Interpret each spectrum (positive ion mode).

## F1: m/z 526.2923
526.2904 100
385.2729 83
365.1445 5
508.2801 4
LPE 22:6, C27H44NO7P, [M+H]+; lysophosphatidylethanolamine by its class-specific fragments. Retention 71 s.
Annotated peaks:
  m/z 385.2729 C25H37O3+ loss of C2H8NO4P
  m/z 508.2801 C27H43NO6P+ loss of H2O
  m/z 526.2904 precursor

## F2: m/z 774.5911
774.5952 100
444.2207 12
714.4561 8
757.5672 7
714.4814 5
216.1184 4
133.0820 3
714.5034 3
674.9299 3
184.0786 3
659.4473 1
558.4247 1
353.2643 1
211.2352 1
Unassigned. Retention 163 s.

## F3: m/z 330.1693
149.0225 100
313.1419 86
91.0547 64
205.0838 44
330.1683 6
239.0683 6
Benzyl butyl phthalate, CCCCOC(=O)c1ccccc1C(=O)OCc1ccccc1 or a close isomer (C19H20O4, [M+NH4]+). Class: Benzene and substituted derivatives. Estimated probability 0.99. Retention 63 s.
Ranked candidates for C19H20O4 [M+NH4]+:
  Benzyl butyl phthalate, CCCCOC(=O)c1ccccc1C(=O)OCc1ccccc1 (0.99)
  other (0.01)
Annotated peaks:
  m/z 91.0547 C7H7+
  m/z 149.0225 C8H5O3+ loss of C11H19NO
  m/z 313.1419 C19H21O4+ loss of NH3
  m/z 330.1683 precursor

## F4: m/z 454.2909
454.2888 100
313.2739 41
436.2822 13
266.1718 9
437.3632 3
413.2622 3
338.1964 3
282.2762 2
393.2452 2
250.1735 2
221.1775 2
LPE 16:0, C21H44NO7P, [M+H]+; lysophosphatidylethanolamine by its class-specific fragments. Branching and the place of the chain on the backbone are not determined. Retention 105 s.
Annotated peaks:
  m/z 313.2739 C19H37O3+ loss of C2H8NO4P
  m/z 436.2822 C21H43NO6P+ loss of H2O
  m/z 454.2888 precursor

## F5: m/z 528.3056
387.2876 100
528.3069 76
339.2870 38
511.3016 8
[M+H]+ of LPE 22:5, C27H46NO7P (rule-based lipid annotation). Double-bond position and branching are not determined. Retention 79 s.
Annotated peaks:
  m/z 339.2870 C21H39O3+ loss of C6H8NO4P
  m/z 387.2876 C25H39O3+ loss of C2H8NO4P
  m/z 528.3069 precursor

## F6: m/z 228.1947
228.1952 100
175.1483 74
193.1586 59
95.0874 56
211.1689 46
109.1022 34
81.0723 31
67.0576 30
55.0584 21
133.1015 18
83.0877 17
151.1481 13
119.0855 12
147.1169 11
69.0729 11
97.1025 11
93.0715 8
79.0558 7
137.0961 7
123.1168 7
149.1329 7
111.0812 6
The ion is C13H26NO2+. Class: Fatty Acyls. Estimated probability 1.00. Retention 177 s.
Annotated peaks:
  m/z 111.0812 C7H11O+ loss of C6H15NO
  m/z 119.0855 C9H11+ loss of C4H15NO2
  m/z 123.1168 C9H15+ loss of C4H11NO2
  m/z 133.1015 C10H13+ loss of C3H13NO2
  m/z 147.1169 C11H15+ loss of C2H11NO2
  m/z 149.1329 C11H17+ loss of C2H9NO2
  m/z 151.1481 C11H19+ loss of C2H7NO2
  m/z 175.1483 C13H19+ loss of 2 H2O + NH3
  m/z 193.1586 C13H21O+ loss of H2O + NH3
  m/z 211.1689 C13H23O2+ loss of NH3
  m/z 228.1952 precursor

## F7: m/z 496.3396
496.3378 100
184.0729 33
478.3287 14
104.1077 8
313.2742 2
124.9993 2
[M+H]+ of LPC 16:0, C24H50NO7P (rule-based lipid annotation). Retention 95 s.
Annotated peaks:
  m/z 104.1077 C5H14NO+
  m/z 124.9993 C2H6O4P+
  m/z 184.0729 C5H15NO4P+
  m/z 313.2742 C19H37O3+ loss of C5H14NO4P
  m/z 478.3287 C24H49NO6P+ loss of H2O
  m/z 496.3378 precursor

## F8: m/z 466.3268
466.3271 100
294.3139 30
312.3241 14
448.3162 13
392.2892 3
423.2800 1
Likely formula C23H48NO6P ([M+H]+, ion C23H49NO6P+). Class: Glycerophospholipids. Estimated probability 0.98. Retention 169 s.
Annotated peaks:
  m/z 294.3139 C20H40N+ loss of C3H9O6P
  m/z 312.3241 C20H42NO+ loss of C3H7O5P
  m/z 448.3162 C23H47NO5P+ loss of H2O
  m/z 466.3271 precursor

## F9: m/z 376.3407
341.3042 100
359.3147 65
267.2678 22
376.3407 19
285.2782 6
Likely formula C21H42O4 ([M+NH4]+, ion C21H46NO4+). Class: Glycerolipids. Estimated probability 1.00. Retention 220 s.
Annotated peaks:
  m/z 267.2678 C18H35O+ loss of C3H11NO3
  m/z 285.2782 C18H37O2+ loss of C3H9NO2
  m/z 341.3042 C21H41O3+ loss of H2O + NH3
  m/z 359.3147 C21H43O4+ loss of NH3
  m/z 376.3407 precursor

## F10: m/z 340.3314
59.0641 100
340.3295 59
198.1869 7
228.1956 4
No annotation. Retention 159 s.

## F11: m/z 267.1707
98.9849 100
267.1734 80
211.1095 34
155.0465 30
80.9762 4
Best structure, with high confidence: Tributyl phosphate, CCCCOP(=O)(OCCCC)OCCCC (C12H27O4P, [M+H]+). Class: Organic phosphoric acids and derivatives. Estimated probability 0.91. Retention 66 s.
Ranked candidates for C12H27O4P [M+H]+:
  Tributyl phosphate, CCCCOP(=O)(OCCCC)OCCCC (0.91)
  other (0.09)
Annotated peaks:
  m/z 98.9849 H4O4P+ loss of C12H24
  m/z 155.0465 C4H12O4P+ loss of C8H16
  m/z 211.1095 C8H20O4P+ loss of C4H8
  m/z 267.1734 precursor

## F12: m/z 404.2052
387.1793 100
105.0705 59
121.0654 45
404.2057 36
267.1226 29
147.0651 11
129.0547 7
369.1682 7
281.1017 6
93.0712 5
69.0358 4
Likely formula C22H26O6 ([M+NH4]+, ion C22H30NO6+). Estimated probability 0.99. Retention 37 s.
Ranked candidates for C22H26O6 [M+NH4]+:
  Cc1ccc(C2OC3COC(c4ccc(C)cc4)OC3C(C(O)CO)O2)cc1 (0.47)
  Cc1cccc(C2OC3COC(c4cccc(C)c4)OC3C(C(O)CO)O2)c1 (0.06)
  Cc1ccccc1C1OC2COC(c3ccccc3C)OC2C(C(O)CO)O1 (0.05)
  Cc1ccc(C2OCC(C3OC(c4ccc(C)cc4)OC3C(O)CO)O2)cc1 (0.04)
  other (0.38)
Annotated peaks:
  m/z 105.0705 C8H9+
  m/z 121.0654 C8H9O+
  m/z 129.0547 C6H9O3+
  m/z 147.0651 C6H11O4+
  m/z 267.1226 C14H19O5+ loss of C8H11NO
  m/z 281.1017 C14H17O6+ loss of C8H13N
  m/z 369.1682 C22H25O5+ loss of H2O + NH3
  m/z 387.1793 C22H27O6+ loss of NH3
  m/z 404.2057 precursor

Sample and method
Organism: Homo sapiens
Material: cultured cells
Genotype: ACADM knockdown (shACADM4)
Strain: GSC 8-11
Project: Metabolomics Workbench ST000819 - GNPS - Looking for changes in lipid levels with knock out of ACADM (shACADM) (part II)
Tags: Metabolomics Workbench, ST000819, MS analysis
